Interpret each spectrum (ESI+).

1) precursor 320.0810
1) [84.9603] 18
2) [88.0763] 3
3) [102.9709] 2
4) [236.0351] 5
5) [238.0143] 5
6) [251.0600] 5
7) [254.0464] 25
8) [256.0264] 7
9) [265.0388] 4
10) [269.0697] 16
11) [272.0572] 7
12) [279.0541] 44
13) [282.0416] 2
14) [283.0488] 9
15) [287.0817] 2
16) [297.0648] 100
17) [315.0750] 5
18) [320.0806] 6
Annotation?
Unassigned. Elutes at 1028 s.

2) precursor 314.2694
1) [95.0860] 5 <C7H11+>
2) [97.1019] 4
3) [140.1071] 17 <C8H14NO+>
4) [156.1749] 4
5) [158.1177] 100 <C8H16NO2+>
6) [267.9297] 1
7) [314.2688] 19 <C18H36NO3+ precursor>
Best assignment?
Ion formula C18H36NO3+; adduct and structure open. (p = 1.00). Elutes at 1155 s.

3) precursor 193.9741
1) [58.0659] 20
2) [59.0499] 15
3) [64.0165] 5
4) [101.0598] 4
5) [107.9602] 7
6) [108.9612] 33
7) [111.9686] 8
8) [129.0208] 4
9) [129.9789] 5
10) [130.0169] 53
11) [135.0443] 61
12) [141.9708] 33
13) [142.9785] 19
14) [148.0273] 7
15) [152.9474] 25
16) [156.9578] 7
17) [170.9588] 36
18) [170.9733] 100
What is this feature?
No confident match or formula. Elutes at 1105 s.

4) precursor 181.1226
1) [70.9426] 1
2) [93.0704] 1 <C7H9+ (loss of C4H8O2)>
3) [95.0861] 3 <C7H11+ (loss of C4H6O2)>
4) [107.0859] 5 <C8H11+ (loss of C3H6O2)>
5) [111.9688] 11
6) [116.9723] 2
7) [121.1015] 3 <C9H13+ (loss of C2H4O2)>
8) [123.0807] 1 <C8H11O+ (loss of C3H6O)>
9) [129.9792] 4
10) [135.1171] 11 <C10H15+ (loss of CH2O2)>
11) [139.0752] 2 <C8H11O2+ (loss of C3H6)>
12) [139.9635] 4
13) [139.9811] 1
14) [140.0683] 1
15) [145.1018] 2 <C11H13+ (loss of 2 H2O)>
16) [157.9743] 4
17) [163.1119] 10 <C11H15O+ (loss of H2O)>
18) [181.1225] 100 <C11H17O2+ precursor>
What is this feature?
Ion formula C11H17O2+; adduct and structure open. (p = 1.00). Elutes at 1036 s.
Possible structures for C11H16O2 [M+H]+ (probability): Dihydroactinidiolide, CC1(C)CCCC2(C)OC(=O)C=C12, p=0.34; something else, p=0.66

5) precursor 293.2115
1) [69.0719] 8
2) [81.0719] 13
3) [95.0875] 9
4) [97.0667] 7
5) [105.0718] 10
6) [107.0874] 24
7) [109.0667] 7
8) [119.0874] 11
9) [133.1014] 17 <C10H13+>
10) [145.1011] 8 <C11H13+>
11) [147.1169] 12 <C11H15+>
12) [149.0963] 10 <C10H13O+>
13) [159.1172] 7 <C12H15+>
14) [163.1118] 8 <C11H15O+>
15) [239.1797] 8 <C18H23+ (loss of 3 H2O)>
16) [257.1901] 18 <C18H25O+ (loss of 2 H2O)>
17) [275.2007] 100 <C18H27O2+ (loss of H2O)>
18) [293.2108] 22 <C18H29O3+ precursor>
Which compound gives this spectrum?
Ion formula C18H29O3+; adduct and structure open. (p = 1.00). Elutes at 1009 s.

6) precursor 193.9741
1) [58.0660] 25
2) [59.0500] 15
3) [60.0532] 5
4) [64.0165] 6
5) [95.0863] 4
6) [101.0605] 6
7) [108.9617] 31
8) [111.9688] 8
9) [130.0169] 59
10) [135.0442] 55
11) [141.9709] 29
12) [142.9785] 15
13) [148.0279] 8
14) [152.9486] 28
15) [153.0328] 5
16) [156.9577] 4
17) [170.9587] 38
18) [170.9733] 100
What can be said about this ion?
Unknown. Elutes at 1199 s.

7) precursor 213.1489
1) [67.0550] 62 <C5H7+>
2) [69.0706] 18 <C5H9+>
3) [79.0549] 21 <C6H7+>
4) [81.0705] 100 <C6H9+>
5) [83.0861] 31 <C6H11+>
6) [84.9603] 26
7) [93.0704] 66 <C7H9+>
8) [95.0861] 37 <C7H11+>
9) [97.0654] 19 <C6H9O+>
10) [107.0860] 33 <C8H11+>
11) [121.1014] 22 <C9H13+ (loss of C3H8O3)>
12) [133.1013] 39 <C10H13+ (loss of C2H8O3)>
13) [135.1170] 38 <C10H15+ (loss of C2H6O3)>
14) [143.9970] 22
15) [149.1326] 87 <C11H17+ (loss of CH2O2 + H2O)>
16) [159.1171] 43 <C12H15+ (loss of 3 H2O)>
17) [177.1276] 21 <C12H17O+ (loss of 2 H2O)>
18) [195.1381] 39 <C12H19O2+ (loss of H2O)>
Best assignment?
Ion formula C12H21O3+; adduct and structure open. (p = 1.00). Elutes at 1009 s.
Possible structures for C12H22O4 [M+H-H2O]+ (probability): Dodecanedioic acid, O=C(O)CCCCCCCCCCC(=O)O, p=0.13; something else, p=0.87

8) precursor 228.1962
1) [67.0550] 17 <C5H7+>
2) [69.0706] 18 <C5H9+>
3) [81.0705] 31 <C6H9+>
4) [83.0861] 42 <C6H11+>
5) [95.0861] 83 <C7H11+>
6) [97.1017] 29 <C7H13+>
7) [109.1016] 60 <C8H13+>
8) [111.0809] 15 <C7H11O+>
9) [119.0858] 16 <C9H11+>
10) [133.1015] 20 <C10H13+ (loss of C3H13NO2)>
11) [137.0963] 11
12) [147.1171] 15 <C11H15+ (loss of C2H11NO2)>
13) [151.1483] 17 <C11H19+ (loss of C2H7NO2)>
14) [163.9406] 15
15) [175.1483] 100 <C13H19+ (loss of 2 H2O + NH3)>
16) [193.1589] 54 <C13H21O+ (loss of H2O + NH3)>
17) [211.1693] 20 <C13H23O2+ (loss of NH3)>
18) [228.1960] 27 <C13H26NO2+ precursor>
Identity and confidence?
Ion formula C13H26NO2+; adduct and structure open. Likely class: Fatty Acyls. (p = 1.00). Elutes at 1170 s.

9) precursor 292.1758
1) [57.0343] 1
2) [60.0564] 10
3) [67.0550] 4
4) [95.0861] 100 <C7H11+>
5) [113.0965] 37 <C7H13O+>
6) [155.1068] 31 <C9H15O2+>
7) [173.1175] 2
8) [215.1281] 67 <C11H19O4+ (loss of C2H7NO2)>
9) [251.0680] 2
Identity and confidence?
Likely formula C13H22O6 ([M+NH4]+, ion C13H26NO6+). Likely class: Carboxylic acids and derivatives. (p = 0.97). Elutes at 1095 s.

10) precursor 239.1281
1) [57.0343] 2
2) [59.0500] 63 <C3H7O+>
3) [89.0604] 7 <C4H9O2+>
4) [105.0340] 58 <C7H5O+>
5) [117.0916] 5 <C6H13O2+>
6) [133.0860] 3
7) [163.0755] 100 <C10H11O2+ (loss of C3H8O2)>
What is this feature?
Likely formula C13H18O4 ([M+H]+, ion C13H19O4+). (p = 0.98). Elutes at 1021 s.
Possible structures for C13H18O4 [M+H]+ (probability): 2-[2-(2-methoxyethoxy)ethoxy]-1-phenylethanone, COCCOCCOCC(=O)c1ccccc1, p=0.14; 1-(2-hydroxypropoxy)propan-2-yl benzoate, CC(O)COCC(C)OC(=O)c1ccccc1, p=0.09; something else, p=0.77

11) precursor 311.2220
1) [67.0550] 8 <C5H7+>
2) [81.0705] 14 <C6H9+>
3) [93.0704] 7 <C7H9+>
4) [95.0861] 11 <C7H11+>
5) [105.0702] 10 <C8H9+>
6) [107.0859] 10 <C8H11+>
7) [109.1017] 9 <C8H13+>
8) [119.0858] 13 <C9H11+>
9) [121.1017] 8 <C9H13+>
10) [131.0859] 6 <C10H11+>
11) [133.1014] 18 <C10H13+>
12) [145.1015] 9 <C11H13+>
13) [147.1167] 12 <C11H15+>
14) [159.1169] 8 <C12H15+>
15) [239.1794] 7 <C18H23+ (loss of H8O4)>
16) [257.1908] 13 <C18H25O+ (loss of 3 H2O)>
17) [275.2008] 100 <C18H27O2+ (loss of 2 H2O)>
18) [293.2114] 19 <C18H29O3+ (loss of H2O)>
What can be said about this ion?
Ion formula C18H31O4+; adduct and structure open. Likely class: Fatty Acyls. (p = 1.00). Elutes at 1010 s.

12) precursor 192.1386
1) [59.0501] 1
2) [72.0451] 1
3) [100.0246] 1
4) [100.0760] 4 <C5H10NO+ (loss of C7H8)>
5) [105.9634] 1
6) [110.0091] 4
7) [118.9844] 1
8) [119.0495] 61 <C8H7O+ (loss of C4H11N)>
9) [123.9648] 1
10) [127.9892] 1
11) [128.0195] 28
12) [146.0300] 7
13) [151.0357] 3
14) [167.9772] 1
15) [168.9778] 5
16) [174.1493] 1
17) [192.1385] 100 <C12H18NO+ precursor>
What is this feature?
Ion formula C12H18NO+; adduct and structure open. Likely class: Benzene and substituted derivatives. (p = 1.00). Elutes at 1053 s.

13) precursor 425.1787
1) [81.0707] 1
2) [143.0192] 1
3) [201.0372] 1
4) [203.0545] 2
5) [227.0526] 1
6) [229.0191] 1
7) [243.0477] 8 <C8H12NaO7+>
8) [245.0634] 7 <C8H14NaO7+>
9) [271.0430] 1
10) [287.0375] 54 <C9H12NaO9+>
11) [289.0531] 51 <C9H14NaO9+>
12) [381.1887] 3 <C18H30NaO7+ (loss of CO2)>
13) [425.1783] 100 <C19H30NaO9+ precursor>
What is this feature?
Likely formula C19H30O9 ([M+Na]+, ion C19H30NaO9+). (p = 0.98). Elutes at 993 s.
Possible structures for C19H30O9 [M+Na]+ (probability): C=CC(C)(CCC=C(C)C)OC1OC(COC(=O)CC(=O)O)C(O)C(O)C1O, p=0.49; CC(C)=CCCC(C)=CCOC1OC(COC(=O)CC(=O)O)C(O)C(O)C1O, p=0.18; something else, p=0.33

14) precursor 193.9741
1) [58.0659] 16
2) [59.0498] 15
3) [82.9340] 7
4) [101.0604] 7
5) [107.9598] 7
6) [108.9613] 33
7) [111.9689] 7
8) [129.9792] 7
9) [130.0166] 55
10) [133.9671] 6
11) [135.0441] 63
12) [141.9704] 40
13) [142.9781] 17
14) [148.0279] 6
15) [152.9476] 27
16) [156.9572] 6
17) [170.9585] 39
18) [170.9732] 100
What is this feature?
Not annotated. Elutes at 988 s.

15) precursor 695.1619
1) [85.0290] 1
2) [145.0287] 16 <C9H5O2+>
3) [177.0548] 100 <C10H9O3+>
4) [219.0650] 3
5) [261.0752] 1
6) [271.0601] 10 <C15H11O5+>
7) [283.0604] 6 <C16H11O5+>
8) [295.0605] 26 <C17H11O5+>
9) [313.0703] 14 <C17H13O6+>
10) [321.0765] 1
11) [337.0699] 6
12) [361.0700] 1
13) [379.0807] 3
14) [425.1086] 4
15) [471.1095] 1
16) [489.1206] 6
17) [651.1708] 3
18) [695.1621] 16 <C34H31O16+ precursor>
Which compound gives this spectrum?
Likely formula C34H30O16 ([M+H]+, ion C34H31O16+). Likely class: Flavonoids. (p = 0.96). Elutes at 980 s.
Possible structures for C34H30O16 [M+H]+ (probability): COc1cc(C=CC(=O)OC2C(c3c(O)cc(O)c4c(=O)cc(-c5ccc(O)cc5)oc34)OC(COC(=O)CC(=O)O)C(O)C2O)ccc1O (in silico), p=0.17; COc1cc(C=CC(=O)OC2C(c3c(O)cc4oc(-c5ccc(O)cc5)cc(=O)c4c3O)OC(COC(=O)CC(=O)O)C(O)C2O)ccc1O (in silico), p=0.03; something else, p=0.80

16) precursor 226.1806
1) [69.0706] 4 <C5H9+>
2) [81.0706] 11 <C6H9+>
3) [83.0862] 11 <C6H11+>
4) [93.0705] 4 <C7H9+>
5) [95.0861] 9 <C7H11+>
6) [97.1018] 7 <C7H13+>
7) [107.0860] 8 <C8H11+>
8) [117.9801] 7
9) [121.1015] 7 <C9H13+>
10) [143.9593] 4
11) [161.9698] 18
12) [163.1483] 23 <C12H19+ (loss of CH5NO2)>
13) [173.1328] 6 <C13H17+ (loss of 2 H2O + NH3)>
14) [180.1749] 46 <C12H22N+ (loss of CH2O2)>
15) [181.1590] 10 <C12H21O+ (loss of CH3NO)>
16) [198.1855] 8 <C12H24NO+ (loss of CO)>
17) [208.1695] 7 <C13H22NO+ (loss of H2O)>
18) [226.1803] 100 <C13H24NO2+ precursor>
Annotation?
Ion formula C13H24NO2+; adduct and structure open. (p = 1.00). Elutes at 1061 s.

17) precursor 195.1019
1) [89.0603] 24
2) [103.0547] 15 <C8H7+ (loss of C3H8O3)>
3) [105.0703] 5 <C8H9+ (loss of C3H6O3)>
4) [107.0496] 27 <C7H7O+ hydroxybenzyl>
5) [109.9591] 10
6) [116.9683] 15
7) [131.0495] 4 <C9H7O+ (loss of C2H8O2)>
8) [133.0861] 8
9) [135.0807] 24 <C9H11O+ (loss of C2H4O2)>
10) [139.0389] 3 <C7H7O3+ (loss of C4H8)>
11) [153.9485] 4
12) [154.0625] 100 <C8H10O3+•>
13) [163.0755] 82 <C10H11O2+ (loss of CH4O)>
14) [164.0789] 3
15) [167.0702] 5 <C9H11O3+ (loss of C2H4)>
16) [171.9595] 5
17) [180.0755] 5
18) [195.1013] 30 <C11H15O3+ precursor>
Annotation?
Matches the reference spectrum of 4-Allyl-2,6-dimethoxyphenol. Formula C11H14O3, ion [M+H]+, structure C=CCc1cc(OC)c(O)c(OC)c1. Belongs to Benzenoids > Phenols. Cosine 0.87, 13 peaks. Elutes at 1027 s.

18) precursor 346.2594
1) [67.0550] 13
2) [81.0705] 19
3) [93.0705] 10
4) [95.0862] 12
5) [107.0860] 19 <C8H11+>
6) [109.1015] 21 <C8H13+>
7) [121.1015] 12 <C9H13+>
8) [125.0964] 14 <C8H13O+>
9) [133.1013] 15 <C10H13+>
10) [149.1326] 17 <C11H17+>
11) [155.1067] 36 <C9H15O2+>
12) [159.1172] 12 <C12H15+>
13) [173.1175] 100 <C9H17O3+>
14) [189.1124] 16
15) [195.1382] 46
16) [213.1486] 41 <C12H21O3+>
17) [275.2007] 77 <C18H27O2+ (loss of H9NO3)>
18) [293.2114] 28 <C18H29O3+ (loss of 2 H2O + NH3)>
What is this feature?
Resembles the [M+NH4]+ spectrum of FA 18:1;O3 (m/z 348.2744); the precursor differs by -H2. So [M+NH4]+ of C18H32O5. The scaffold is a hypothesis. Elutes at 1007 s.

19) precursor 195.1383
1) [67.0550] 28 <C5H7+>
2) [79.0548] 11 <C6H7+>
3) [81.0705] 51 <C6H9+>
4) [83.0862] 11 <C6H11+>
5) [89.0603] 100
6) [93.0705] 29 <C7H9+>
7) [95.0862] 15 <C7H11+>
8) [107.0861] 18 <C8H11+ (loss of C4H8O2)>
9) [109.9591] 37
10) [116.9684] 74
11) [133.0863] 29
12) [133.1013] 15 <C10H13+ (loss of C2H6O2)>
13) [135.1168] 16 <C10H15+ (loss of C2H4O2)>
14) [149.1328] 24 <C11H17+ (loss of CH2O2)>
15) [153.9485] 12
16) [159.1171] 14 <C12H15+ (loss of 2 H2O)>
17) [171.9590] 14
18) [195.1384] 24 <C12H19O2+ precursor>
Best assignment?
Ion formula C12H19O2+; adduct and structure open. (p = 1.00). Elutes at 1010 s.

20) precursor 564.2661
1) [81.0705] 100 <C6H9+>
2) [85.0290] 24 <C4H5O2+>
3) [95.0861] 10 <C7H11+>
4) [97.0290] 10 <C5H5O2+>
5) [105.0188] 11 <C3H5O4+>
6) [109.0288] 41 <C6H5O2+>
7) [127.0392] 63 <C6H7O3+>
8) [137.1327] 39 <C10H17+>
9) [145.0497] 21 <C6H9O4+>
10) [159.0287] 9 <C6H7O5+>
11) [163.0603] 9 <C6H11O5+>
12) [213.0396] 23 <C9H9O6+>
13) [231.0501] 32 <C9H11O7+>
14) [249.0611] 8 <C9H13O8+>
15) [291.0709] 9 <C11H15O9+>
16) [357.0815] 6
17) [375.0922] 12 <C15H19O11+>
18) [393.1031] 36 <C15H21O12+>
Which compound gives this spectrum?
Likely formula C25H38O13 ([M+NH4]+, ion C25H42NO13+). (p = 0.99). Elutes at 1121 s.

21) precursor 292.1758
1) [57.0342] 4
2) [60.0564] 51
3) [80.9486] 1
4) [95.0861] 40 <C7H11+>
5) [113.0965] 100 <C7H13O+>
6) [155.1067] 49 <C9H15O2+>
7) [159.0442] 2
8) [173.1169] 4 <C9H17O3+>
9) [215.1279] 80 <C11H19O4+ (loss of C2H7NO2)>
10) [251.0683] 7
Which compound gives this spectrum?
Likely formula C13H22O6 ([M+NH4]+, ion C13H26NO6+). Likely class: Carboxylic acids and derivatives. (p = 0.99). Elutes at 1118 s.
Possible structures for C13H22O6 [M+NH4]+ (probability): 4,5-diacetyloxyheptan-3-yl acetate, CCC(OC(C)=O)C(OC(C)=O)C(CC)OC(C)=O, p=0.09; CCCCC(OC(C)=O)C(COC(C)=O)OC(C)=O (in silico), p=0.07; CCCC(OC(C)=O)C(OC(C)=O)C(C)OC(C)=O (in silico), p=0.04; something else, p=0.80

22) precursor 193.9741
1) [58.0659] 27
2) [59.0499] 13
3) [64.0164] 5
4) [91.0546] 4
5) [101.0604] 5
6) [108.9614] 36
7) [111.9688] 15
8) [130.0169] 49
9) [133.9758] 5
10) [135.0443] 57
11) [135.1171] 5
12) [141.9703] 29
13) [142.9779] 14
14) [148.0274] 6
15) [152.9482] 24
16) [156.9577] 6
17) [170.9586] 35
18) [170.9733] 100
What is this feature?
Not annotated. Elutes at 1094 s.

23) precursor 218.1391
1) [57.0707] 27 <C4H9+>
2) [88.0035] 11 <C2H2NO3+>
3) [106.0140] 100 <C2H4NO4+>
4) [135.0442] 4
5) [136.0476] 7
6) [153.9378] 2
7) [176.9718] 3
8) [177.0068] 2
9) [194.9828] 1
Which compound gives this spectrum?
Ion formula C10H20NO4+; adduct and structure open. (p = 1.00). Elutes at 1189 s.

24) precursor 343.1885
1) [55.0551] 15 <C4H7+>
2) [57.0707] 44 <C4H9+>
3) [59.0500] 3
4) [83.0862] 24 <C6H11+>
5) [89.0601] 7 <C4H9O2+>
6) [98.9846] 21 <H4O4P+>
7) [101.0966] 40 <C6H13O+>
8) [125.0001] 12 <C2H6O4P+>
9) [143.0105] 38 <C2H8O5P+>
10) [187.0367] 5 <C4H12O6P+>
11) [199.0734] 15 <C6H16O5P+>
12) [243.0993] 100 <C8H20O6P+>
13) [279.0904] 26
14) [297.1016] 18
15) [299.1621] 3
16) [302.1071] 3
17) [325.2558] 2
18) [343.1882] 52 <C14H32O7P+ precursor>
Best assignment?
Likely formula C14H31O7P ([M+H]+, ion C14H32O7P+). Likely class: Organic phosphoric acids and derivatives. (p = 0.93). Elutes at 1159 s.
Possible structures for C14H31O7P [M+H]+ (probability): bis(2-butoxyethyl) 2-hydroxyethyl phosphate, CCCCOCCOP(=O)(OCCO)OCCOCCCC, p=0.30; CCCCOCCOCCOP(=O)(O)OCCOCCCC (in silico), p=0.11; something else, p=0.59

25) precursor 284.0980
1) [69.0342] 13 <C4H5O+>
2) [73.0291] 7 <C3H5O2+>
3) [81.0340] 4 <C5H5O+>
4) [85.0290] 60 <C4H5O2+>
5) [87.0081] 14 <C3H3O3+>
6) [97.0289] 41 <C5H5O2+>
7) [99.0446] 12 <C5H7O2+>
8) [105.0187] 77 <C3H5O4+>
9) [108.0447] 11
10) [109.0288] 15 <C6H5O2+>
11) [126.0550] 4
12) [127.0393] 100 <C6H7O3+>
13) [145.0497] 74 <C6H9O4+>
14) [159.0290] 22 <C6H7O5+>
15) [231.0501] 45 <C9H11O7+ (loss of 2 H2O + NH3)>
16) [248.0768] 8 <C9H14NO7+ (loss of 2 H2O)>
17) [249.0607] 14 <C9H13O8+ (loss of H2O + NH3)>
18) [284.0968] 15 <C9H18NO9+ precursor>
Identity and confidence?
Likely formula C9H14O9 ([M+NH4]+, ion C9H18NO9+). (p = 0.97). Elutes at 995 s.
Possible structures for C9H14O9 [M+NH4]+ (probability): O=C(O)CC(=O)OCC1OC(O)C(O)C(O)C1O, p=0.38; something else, p=0.62

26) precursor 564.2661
1) [81.0705] 100 <C6H9+>
2) [85.0291] 18 <C4H5O2+>
3) [97.0288] 9 <C5H5O2+>
4) [103.0393] 5 <C4H7O3+>
5) [105.0185] 10 <C3H5O4+>
6) [109.0288] 33 <C6H5O2+>
7) [127.0392] 62 <C6H7O3+>
8) [137.1327] 62 <C10H17+>
9) [145.0496] 22 <C6H9O4+>
10) [159.0288] 7 <C6H7O5+>
11) [163.0599] 11 <C6H11O5+>
12) [213.0394] 24 <C9H9O6+>
13) [231.0501] 33 <C9H11O7+>
14) [249.0606] 10 <C9H13O8+>
15) [291.0708] 12 <C11H15O9+>
16) [357.0818] 7
17) [375.0925] 19 <C15H19O11+>
18) [393.1029] 61 <C15H21O12+>
Identity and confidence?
Likely formula C25H38O13 ([M+NH4]+, ion C25H42NO13+). (p = 0.99). Elutes at 1073 s.

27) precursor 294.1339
1) [109.0652] 2 <C7H9O+>
2) [131.0493] 12 <C9H7O+>
3) [135.0443] 61 <C8H7O2+>
4) [155.0704] 3 <C8H11O3+>
5) [157.0497] 1
6) [161.0599] 90 <C10H9O2+>
7) [185.0599] 2 <C12H9O2+>
8) [199.0758] 2 <C13H11O2+ (loss of C2H9NO3)>
9) [203.0708] 2 <C12H11O3+ (loss of C3H9NO2)>
10) [217.0502] 2 <C12H9O4+ (loss of C3H11NO)>
11) [227.0705] 9 <C14H11O3+ (loss of CH9NO2)>
12) [231.1019] 4 <C14H15O3+ (loss of CH5NO2)>
13) [245.0813] 9 <C14H13O4+ (loss of CH7NO)>
14) [253.0838] 36
15) [259.0970] 6 <C15H15O4+ (loss of H2O + NH3)>
16) [277.1073] 100 <C15H17O5+ (loss of NH3)>
What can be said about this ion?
Level 3: C15H16O5 | [M+NH4]+ | 7,8-dihydromethysticin or isomer | COC1=CC(=O)OC(CCc2ccc3c(c2)OCO3)C1. Compound class: Phenylpropanoids and polyketides > Kavalactones. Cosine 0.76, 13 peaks. Elutes at 1167 s.

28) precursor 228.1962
1) [67.0550] 18 <C5H7+>
2) [69.0706] 17 <C5H9+>
3) [81.0705] 31 <C6H9+>
4) [83.0862] 38 <C6H11+>
5) [95.0861] 83 <C7H11+>
6) [97.1017] 33 <C7H13+>
7) [109.1016] 59 <C8H13+>
8) [111.0809] 14 <C7H11O+>
9) [119.0859] 16 <C9H11+>
10) [133.1014] 22 <C10H13+ (loss of C3H13NO2)>
11) [147.1169] 12 <C11H15+ (loss of C2H11NO2)>
12) [151.1483] 16 <C11H19+ (loss of C2H7NO2)>
13) [163.9406] 16
14) [163.9648] 13
15) [175.1483] 100 <C13H19+ (loss of 2 H2O + NH3)>
16) [193.1589] 54 <C13H21O+ (loss of H2O + NH3)>
17) [211.1695] 18 <C13H23O2+ (loss of NH3)>
18) [228.1960] 29 <C13H26NO2+ precursor>
What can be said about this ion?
Ion formula C13H26NO2+; adduct and structure open. Likely class: Fatty Acyls. (p = 1.00). Elutes at 1193 s.

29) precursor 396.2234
1) [69.0342] 8 <C4H5O+>
2) [81.0341] 4 <C5H5O+>
3) [85.0290] 73 <C4H5O2+>
4) [87.0083] 18 <C3H3O3+>
5) [97.0289] 24 <C5H5O2+>
6) [99.0444] 9 <C5H7O2+>
7) [105.0187] 100 <C3H5O4+>
8) [108.0447] 3
9) [109.0288] 28 <C6H5O2+>
10) [127.0393] 89 <C6H7O3+>
11) [145.0496] 41 <C6H9O4+>
12) [159.0287] 12 <C6H7O5+>
13) [189.0394] 4 <C7H9O6+>
14) [213.0390] 4
15) [231.0501] 40
16) [249.0609] 22
17) [361.1860] 3
18) [396.2229] 4 <C17H34NO9+ precursor>
What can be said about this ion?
Likely formula C17H30O9 ([M+NH4]+, ion C17H34NO9+). Likely class: Fatty Acyls. (p = 1.00). Elutes at 1016 s.
Possible structures for C17H30O9 [M+NH4]+ (probability): CCCCCCCCOC1OC(COC(=O)CC(=O)O)C(O)C(O)C1O (in silico), p=0.17; something else, p=0.83

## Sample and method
Organism or sample type: Piper auritum
Acquired on: Q Exactive
Run details: material: leaf
Title: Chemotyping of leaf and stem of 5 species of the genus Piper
